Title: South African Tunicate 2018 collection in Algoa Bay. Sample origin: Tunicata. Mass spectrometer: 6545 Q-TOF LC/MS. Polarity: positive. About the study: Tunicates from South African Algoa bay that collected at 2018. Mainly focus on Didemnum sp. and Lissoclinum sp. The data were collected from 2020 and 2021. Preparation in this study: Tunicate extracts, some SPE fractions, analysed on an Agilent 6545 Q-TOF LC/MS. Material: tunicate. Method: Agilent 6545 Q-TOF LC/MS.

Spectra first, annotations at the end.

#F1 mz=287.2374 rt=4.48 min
{"mz": [55.0545, 67.0549, 77.0386, 79.0541, 81.0697, 105.0689, 107.0479, 119.0844, 129.0704, 141.0691], "RelativeIntensity": [56, 49, 64, 63, 50, 100, 47, 51, 66, 60], "ann": ["C4H7+", "C5H7+", "C6H5+", "C6H7+", "C6H9+", "C8H9+ (loss of C12H22O)", "", "", "C10H9+ (loss of C10H22O)", "C11H9+ (loss of C9H22O)"]}
#F2 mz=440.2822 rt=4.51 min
{"mz": [95.0859, 109.1010, 121.0998, 123.1156, 126.0210, 149.1318, 163.1484, 208.0637, 222.0802, 440.2829], "RelativeIntensity": [10, 14, 13, 12, 100, 16, 25, 14, 12, 44], "ann": ["C7H11+", "C8H13+", "", "", "C2H8NO3S+", "C11H17+", "C12H19+", "C7H14NO4S+", "C8H16NO4S+", "C24H42NO4S+ precursor"]}
#F3 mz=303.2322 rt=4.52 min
{"mz": [55.0538, 57.0711, 67.0537, 69.0703, 95.0852, 105.0696, 107.0835, 119.0852, 121.1014, 133.1000], "RelativeIntensity": [63, 49, 65, 87, 94, 92, 33, 100, 44, 35], "ann": ["C4H7+", "", "C5H7+", "C5H9+", "C7H11+", "C8H9+ (loss of C12H22O2)", "", "C9H11+ (loss of C11H20O2)", "C9H13+ (loss of C11H18O2)", ""]}
#F4 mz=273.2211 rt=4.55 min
{"mz": [51.0235, 55.0536, 77.0381, 79.0538, 91.0538, 103.0526, 115.0539, 117.0702, 128.0600, 155.0855], "RelativeIntensity": [23, 36, 21, 85, 100, 19, 51, 33, 38, 19], "ann": ["C4H3+", "C4H7+", "C6H5+ (loss of C13H24O)", "C6H7+ (loss of C13H22O)", "C7H7+ (loss of C12H22O)", "", "C9H7+ (loss of C10H22O)", "C9H9+ (loss of C10H20O)", "", ""]}
#F5 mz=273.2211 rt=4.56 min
{"mz": [55.0544, 69.0704, 71.0493, 79.0536, 91.0542, 107.0843, 119.0851, 131.0855, 137.0589, 157.1000], "RelativeIntensity": [74, 26, 51, 42, 100, 54, 36, 28, 40, 34], "ann": ["C4H7+", "C5H9+", "C4H7O+", "C6H7+ (loss of C13H22O)", "C7H7+ (loss of C12H22O)", "", "C9H11+ (loss of C10H18O)", "C10H11+ (loss of C9H18O)", "", ""]}

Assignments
F1 (287.2374): The ion is C20H31O+.
F2 (440.2822): Likely formula C24H41NO4S ([M+H]+, ion C24H42NO4S+).
F3 (303.2322): The ion is C20H31O2+.
F4 (273.2211): The ion is C19H29O+.
Structure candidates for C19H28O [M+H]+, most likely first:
  10% 2-Androstenone, CC12CCC3C(CCC4CC=CCC43C)C1CCC2=O
  90% something else
F5 (273.2211): The ion is C19H29O+.
